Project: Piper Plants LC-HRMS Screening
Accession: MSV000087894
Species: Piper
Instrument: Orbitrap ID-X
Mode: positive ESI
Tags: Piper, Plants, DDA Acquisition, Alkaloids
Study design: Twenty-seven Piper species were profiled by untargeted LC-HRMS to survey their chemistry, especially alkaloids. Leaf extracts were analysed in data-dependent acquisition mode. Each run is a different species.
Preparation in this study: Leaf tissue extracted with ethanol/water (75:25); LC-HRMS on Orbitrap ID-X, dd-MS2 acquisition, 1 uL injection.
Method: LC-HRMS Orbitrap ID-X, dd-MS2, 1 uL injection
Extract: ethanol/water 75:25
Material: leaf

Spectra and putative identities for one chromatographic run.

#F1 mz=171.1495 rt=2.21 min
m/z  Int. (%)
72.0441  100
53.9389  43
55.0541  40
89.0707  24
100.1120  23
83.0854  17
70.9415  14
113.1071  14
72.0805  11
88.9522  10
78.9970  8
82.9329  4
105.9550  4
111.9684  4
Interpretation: Ion C9H19N2O+, likely [M+H]+ of C9H18N2O; structure open. Estimated probability 0.91.
Chance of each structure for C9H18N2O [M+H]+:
- 3-Cyclohexyl-1,1-dimethylurea, CN(C)C(=O)NC1CCCCC1, p=0.32
- other, p=0.68

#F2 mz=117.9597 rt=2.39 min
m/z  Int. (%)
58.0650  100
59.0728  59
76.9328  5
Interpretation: No annotation.

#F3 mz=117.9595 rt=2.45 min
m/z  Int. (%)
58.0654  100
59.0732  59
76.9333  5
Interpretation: No annotation.

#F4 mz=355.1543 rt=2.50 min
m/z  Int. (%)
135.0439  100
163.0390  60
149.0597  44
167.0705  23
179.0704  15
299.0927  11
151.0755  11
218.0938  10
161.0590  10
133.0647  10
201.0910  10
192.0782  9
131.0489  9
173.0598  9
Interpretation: Ion formula C21H23O5+; adduct and structure open. Estimated probability 1.00.

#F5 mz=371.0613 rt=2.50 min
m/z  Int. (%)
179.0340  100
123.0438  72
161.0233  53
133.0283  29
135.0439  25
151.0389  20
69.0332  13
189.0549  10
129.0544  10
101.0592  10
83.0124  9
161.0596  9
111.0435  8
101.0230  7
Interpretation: Ion formula C15H15O11+; adduct and structure open. Estimated probability 0.99.

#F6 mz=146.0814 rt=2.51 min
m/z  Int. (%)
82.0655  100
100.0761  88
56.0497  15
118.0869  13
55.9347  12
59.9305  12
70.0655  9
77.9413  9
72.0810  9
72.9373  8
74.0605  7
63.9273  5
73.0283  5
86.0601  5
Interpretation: Ion C6H12NO3+, likely [M+H]+ of C6H11NO3; structure open. Estimated probability 0.96.
Chance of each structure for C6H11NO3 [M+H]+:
- CN1CC(O)CC1C(=O)O, p=0.36
- O=C(O)C1CCC(O)CN1, p=0.07
- (4-hydroxy-1-methylpyrrolidin-2-yl) formate, CN1CC(O)CC1OC=O, p=0.04
- other, p=0.53

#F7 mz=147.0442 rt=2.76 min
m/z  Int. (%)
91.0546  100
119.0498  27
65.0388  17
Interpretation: Assigned ions: 119.0498 C8H7O+, 91.0546 C7H7+, 65.0388 C5H5+. Ion formula C9H7O2+; adduct and structure open. Estimated probability 1.00.

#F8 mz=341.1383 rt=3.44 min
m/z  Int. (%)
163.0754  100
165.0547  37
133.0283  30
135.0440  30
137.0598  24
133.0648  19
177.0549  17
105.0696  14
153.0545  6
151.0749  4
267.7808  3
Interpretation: Fragments: 165.0547 C9H9O3+, 163.0754 C10H11O2+, 133.0283 C8H5O2+. Ion formula C20H21O5+; adduct and structure open. Estimated probability 1.00.

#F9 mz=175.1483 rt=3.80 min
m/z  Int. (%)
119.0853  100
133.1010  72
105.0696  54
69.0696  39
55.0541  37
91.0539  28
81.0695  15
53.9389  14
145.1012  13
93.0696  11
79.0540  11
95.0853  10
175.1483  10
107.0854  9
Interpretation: Peaks explained: 133.1010 C10H13+, 119.0853 C9H11+, 105.0696 C8H9+, 69.0696 C5H9+. Ion formula C13H19+; adduct and structure open. Estimated probability 1.00.
Chance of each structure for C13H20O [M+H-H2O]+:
- 2,5,5-trimethyl-1,3,6,7-tetrahydronaphthalen-2-ol, CC1(O)CC=C2C(=CCCC2(C)C)C1, p=0.12
- CC1=CC2=CC(O)CC(C)(C)C2CC1 (in silico), p=0.03
- other, p=0.85

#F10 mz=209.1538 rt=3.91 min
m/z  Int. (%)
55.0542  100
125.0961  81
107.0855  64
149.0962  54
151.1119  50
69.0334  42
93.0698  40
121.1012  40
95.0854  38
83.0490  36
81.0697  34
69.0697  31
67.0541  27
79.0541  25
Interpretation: Ion formula C13H21O2+; adduct and structure open. Estimated probability 1.00.
Chance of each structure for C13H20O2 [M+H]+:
- CC(=O)C=CC12OC1(C)CCCC2(C)C, p=0.19
- Theaspirone, CC1=CC(=O)CC(C)(C)C12CCC(C)O2, p=0.03
- other, p=0.78

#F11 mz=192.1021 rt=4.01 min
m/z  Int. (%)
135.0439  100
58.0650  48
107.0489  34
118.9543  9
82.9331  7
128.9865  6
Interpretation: Ion formula C11H14NO2+; adduct and structure open. Estimated probability 0.99.

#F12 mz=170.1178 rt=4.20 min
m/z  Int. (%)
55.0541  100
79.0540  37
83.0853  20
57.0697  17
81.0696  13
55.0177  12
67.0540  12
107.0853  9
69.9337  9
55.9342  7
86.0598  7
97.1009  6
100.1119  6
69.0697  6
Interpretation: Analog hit: Azelaic acid | O=C(O)CCCCCCCC(=O)O | [M+H-H2O]+ | delta -0.9840 | +HN -O. That gives C9H16NO2+. The link is tentative.

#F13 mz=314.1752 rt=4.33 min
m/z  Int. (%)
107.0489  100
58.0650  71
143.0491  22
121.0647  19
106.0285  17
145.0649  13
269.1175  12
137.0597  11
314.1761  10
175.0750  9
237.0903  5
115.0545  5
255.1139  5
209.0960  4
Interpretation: Assigned ions: 269.1175 C17H17O3+, 145.0649 C10H9O+, 143.0491 C10H7O+, 121.0647 C8H9O+, 107.0489 C7H7O+, 58.0650 C3H8N+. Lotusine, C19H24NO3, [M]+, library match (level 2). SMILES COc1cc2c(cc1O)CC[N+](C)(C)C2Cc1ccc(O)cc1 Ambiguous: Magnocurarine (COc1cc2c(cc1O)C(Cc1ccc(O)cc1)[N+](C)(C)CC2) fits too.

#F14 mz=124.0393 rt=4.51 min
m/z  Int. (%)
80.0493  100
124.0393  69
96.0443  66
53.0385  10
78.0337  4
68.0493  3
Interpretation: Fragments: 96.0443 C5H6NO+, 80.0493 C5H6N+, 53.0385 C4H5+. [M+H]+, C6H5NO2, c1ncccc1C(=O)O, nicotinic acid [level 2] Could also be Isonicotinic acid (O=C(O)c1ccncc1). Class: Organoheterocyclic compounds / Pyridines and derivatives.

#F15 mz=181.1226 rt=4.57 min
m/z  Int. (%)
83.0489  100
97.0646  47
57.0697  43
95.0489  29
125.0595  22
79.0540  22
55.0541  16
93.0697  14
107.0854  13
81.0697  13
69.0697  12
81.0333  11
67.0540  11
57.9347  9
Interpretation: Ion C11H17O2+, likely [M+H]+ of C11H16O2; structure open. Estimated probability 0.95.

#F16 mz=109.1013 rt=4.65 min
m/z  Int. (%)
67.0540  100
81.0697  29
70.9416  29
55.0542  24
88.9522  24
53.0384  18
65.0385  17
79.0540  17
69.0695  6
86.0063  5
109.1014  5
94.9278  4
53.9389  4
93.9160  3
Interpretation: Assigned ions: 81.0697 C6H9+, 67.0540 C5H7+, 55.0542 C4H7+, 53.0384 C4H5+. Ion formula C8H13+; adduct and structure open. Estimated probability 1.00.

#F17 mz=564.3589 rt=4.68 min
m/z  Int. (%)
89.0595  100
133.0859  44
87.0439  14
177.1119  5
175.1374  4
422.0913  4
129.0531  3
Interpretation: dodecaethylene glycol, OCCOCCOCCOCCOCCOCCOCCOCCOCCOCCOCCOCCO; C24H50O13, [M+NH4]+. No standard was run. Class: Organooxygen compounds. Estimated probability 0.96.
Chance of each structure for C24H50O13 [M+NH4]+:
- dodecaethylene glycol, OCCOCCOCCOCCOCCOCCOCCOCCOCCOCCOCCOCCO, p=0.96
- other, p=0.04

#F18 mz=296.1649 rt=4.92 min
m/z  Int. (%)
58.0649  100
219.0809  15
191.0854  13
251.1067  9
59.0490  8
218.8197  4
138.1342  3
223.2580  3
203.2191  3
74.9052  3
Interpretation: Fragment formulas: 219.0809 C16H11O+, 191.0854 C15H11+, 58.0649 C3H8N+. Ion C19H22NO2+, likely [M]+ of C19H22NO2; structure open. Estimated probability 0.96.
Chance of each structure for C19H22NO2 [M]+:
- COc1ccc2c(c1O)-c1cccc3c1C(C2)[N+](C)(C)CC3, p=0.14
- COc1cc2c3c(c1O)-c1ccccc1CC3[N+](C)(C)CC2 (in silico), p=0.12
- Annonamine, COc1c(O)cc2c3c1-c1ccccc1CC3[N+](C)(C)CC2, p=0.08
- other, p=0.66

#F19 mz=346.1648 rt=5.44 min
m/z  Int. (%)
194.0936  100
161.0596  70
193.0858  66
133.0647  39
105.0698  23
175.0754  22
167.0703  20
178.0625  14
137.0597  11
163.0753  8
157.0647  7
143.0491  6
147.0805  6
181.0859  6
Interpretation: Ion formula C19H24NO5+; adduct and structure open. Estimated probability 0.98.

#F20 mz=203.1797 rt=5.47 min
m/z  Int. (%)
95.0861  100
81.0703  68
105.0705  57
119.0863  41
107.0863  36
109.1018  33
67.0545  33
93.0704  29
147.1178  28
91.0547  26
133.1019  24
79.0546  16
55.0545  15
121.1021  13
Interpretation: Ion formula C15H23+; adduct and structure open. Estimated probability 1.00.

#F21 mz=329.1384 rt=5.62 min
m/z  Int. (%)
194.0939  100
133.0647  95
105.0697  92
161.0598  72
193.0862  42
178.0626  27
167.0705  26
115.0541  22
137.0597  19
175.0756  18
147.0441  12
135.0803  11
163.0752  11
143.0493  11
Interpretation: Ion formula C19H21O5+; adduct and structure open. Estimated probability 1.00.

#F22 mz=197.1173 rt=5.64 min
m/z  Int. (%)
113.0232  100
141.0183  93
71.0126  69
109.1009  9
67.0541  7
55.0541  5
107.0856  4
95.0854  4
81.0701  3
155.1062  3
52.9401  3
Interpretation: Ion formula C11H17O3+; adduct and structure open. Estimated probability 0.95.
Chance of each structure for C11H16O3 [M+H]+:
- Hexyl 2-furoate, CCCCCCOC(=O)c1ccco1, p=0.25
- other, p=0.75

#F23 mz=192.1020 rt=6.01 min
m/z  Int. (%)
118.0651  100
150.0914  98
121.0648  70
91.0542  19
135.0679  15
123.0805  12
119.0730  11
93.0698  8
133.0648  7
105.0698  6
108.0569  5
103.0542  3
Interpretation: Fragments: 150.0914 C9H12NO+, 118.0651 C8H8N+. Ion formula C11H14NO2+; adduct and structure open. Estimated probability 1.00.

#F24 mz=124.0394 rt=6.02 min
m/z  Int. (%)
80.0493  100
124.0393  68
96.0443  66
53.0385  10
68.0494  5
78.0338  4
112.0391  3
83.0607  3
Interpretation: Losses: CO (carbon monoxide) to 96.0443, CO2 (carbon dioxide) to 80.0493. nicotinic acid, C6H5NO2, [M+H]+, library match (level 2). SMILES O=C(O)c1cccnc1 Alternative with the same formula: Isonicotinic acid (O=C(O)c1ccncc1).

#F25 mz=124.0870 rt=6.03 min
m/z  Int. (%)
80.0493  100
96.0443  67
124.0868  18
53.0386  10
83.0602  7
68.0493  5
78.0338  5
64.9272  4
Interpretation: Ion C6H10N3+, likely [M+H]+ of C6H9N3; structure open. Estimated probability 0.99.
Chance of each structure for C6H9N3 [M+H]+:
- benzene-1,3,5-triamine, Nc1cc(N)cc(N)c1, p=0.12
- 2,5-dimethylpyrimidin-4-amine, Cc1ncc(C)c(N)n1, p=0.05
- 2-amino-4,6-dimethylpyrimidine, Cc1cc(C)nc(N)n1, p=0.04
- other, p=0.79

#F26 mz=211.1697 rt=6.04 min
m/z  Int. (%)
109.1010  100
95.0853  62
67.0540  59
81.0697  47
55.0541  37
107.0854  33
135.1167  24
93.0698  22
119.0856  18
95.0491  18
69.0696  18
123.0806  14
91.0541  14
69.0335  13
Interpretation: Ion formula C13H23O2+; adduct and structure open. Estimated probability 1.00.

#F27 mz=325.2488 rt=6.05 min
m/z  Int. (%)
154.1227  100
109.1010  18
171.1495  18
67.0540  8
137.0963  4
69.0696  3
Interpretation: Peaks explained: 171.1495 C9H19N2O+, 154.1227 C9H16NO+, 137.0963 C9H13O+, 109.1010 C8H13+, 67.0540 C5H7+. Ion C18H33N2O3+, likely [M+H]+ of C18H32N2O3; structure open. Estimated probability 0.86.

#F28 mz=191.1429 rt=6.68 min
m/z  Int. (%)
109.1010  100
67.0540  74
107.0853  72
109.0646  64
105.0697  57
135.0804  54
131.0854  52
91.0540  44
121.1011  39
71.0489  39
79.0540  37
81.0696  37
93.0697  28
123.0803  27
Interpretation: Ion formula C13H19O+; adduct and structure open. Estimated probability 0.99.
Chance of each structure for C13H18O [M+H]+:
- 4-(2,6,6-trimethylcyclohex-2-en-1-ylidene)but-3-en-2-one, CC(=O)C=C=C1C(C)=CCCC1(C)C, p=0.23
- 4-(6,6-dimethyl-2-bicyclo[3.1.1]hept-2-enyl)but-3-en-2-one, CC(=O)C=CC1=CCC2CC1C2(C)C, p=0.15
- other, p=0.62

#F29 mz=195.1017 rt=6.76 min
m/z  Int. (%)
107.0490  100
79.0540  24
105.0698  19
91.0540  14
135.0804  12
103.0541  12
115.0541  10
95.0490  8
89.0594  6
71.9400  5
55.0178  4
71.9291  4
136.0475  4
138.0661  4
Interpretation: Main product ions: 107.0490 C7H7O+, 105.0698 C8H9+, 79.0540 C6H7+. Ion C11H15O3+, likely [M+H]+ of C11H14O3; structure open. Estimated probability 0.94.
Chance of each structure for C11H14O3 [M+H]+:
- 2,6-Dimethoxy-4-(1-propenyl)phenol, CC=Cc1cc(OC)c(O)c(OC)c1, p=0.17
- 2,4-dimethoxy-6-[(E)-prop-1-enyl]phenol, CC=Cc1cc(OC)cc(OC)c1O, p=0.04
- other, p=0.79

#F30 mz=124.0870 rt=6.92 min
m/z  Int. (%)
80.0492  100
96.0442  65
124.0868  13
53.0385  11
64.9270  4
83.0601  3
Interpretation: Ion C6H10N3+, likely [M+H]+ of C6H9N3; structure open. Estimated probability 0.99.
Chance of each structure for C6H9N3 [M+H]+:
- benzene-1,3,5-triamine, Nc1cc(N)cc(N)c1, p=0.12
- 2,5-dimethylpyrimidin-4-amine, Cc1ncc(C)c(N)n1, p=0.05
- 2-amino-4,6-dimethylpyrimidine, Cc1cc(C)nc(N)n1, p=0.04
- other, p=0.79

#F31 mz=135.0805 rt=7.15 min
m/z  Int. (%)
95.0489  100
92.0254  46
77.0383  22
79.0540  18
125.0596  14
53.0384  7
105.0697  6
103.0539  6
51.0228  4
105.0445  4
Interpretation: Assigned ions: 95.0489 C6H7O+, 79.0540 C6H7+, 77.0383 C6H5+, 53.0384 C4H5+. Ion formula C9H11O+; adduct and structure open. Class: Phenol ethers. Estimated probability 1.00.

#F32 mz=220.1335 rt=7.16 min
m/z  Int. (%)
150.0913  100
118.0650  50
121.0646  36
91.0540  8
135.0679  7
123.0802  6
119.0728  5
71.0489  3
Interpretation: Ion formula C13H18NO2+; adduct and structure open. Class: Phenol ethers. Estimated probability 0.98.

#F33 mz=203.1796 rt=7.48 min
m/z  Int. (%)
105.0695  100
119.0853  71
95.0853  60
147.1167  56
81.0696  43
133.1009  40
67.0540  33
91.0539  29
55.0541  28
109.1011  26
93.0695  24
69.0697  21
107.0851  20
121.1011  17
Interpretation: Main product ions: 119.0853 C9H11+, 105.0695 C8H9+. Ion formula C15H23+; adduct and structure open. Estimated probability 1.00.
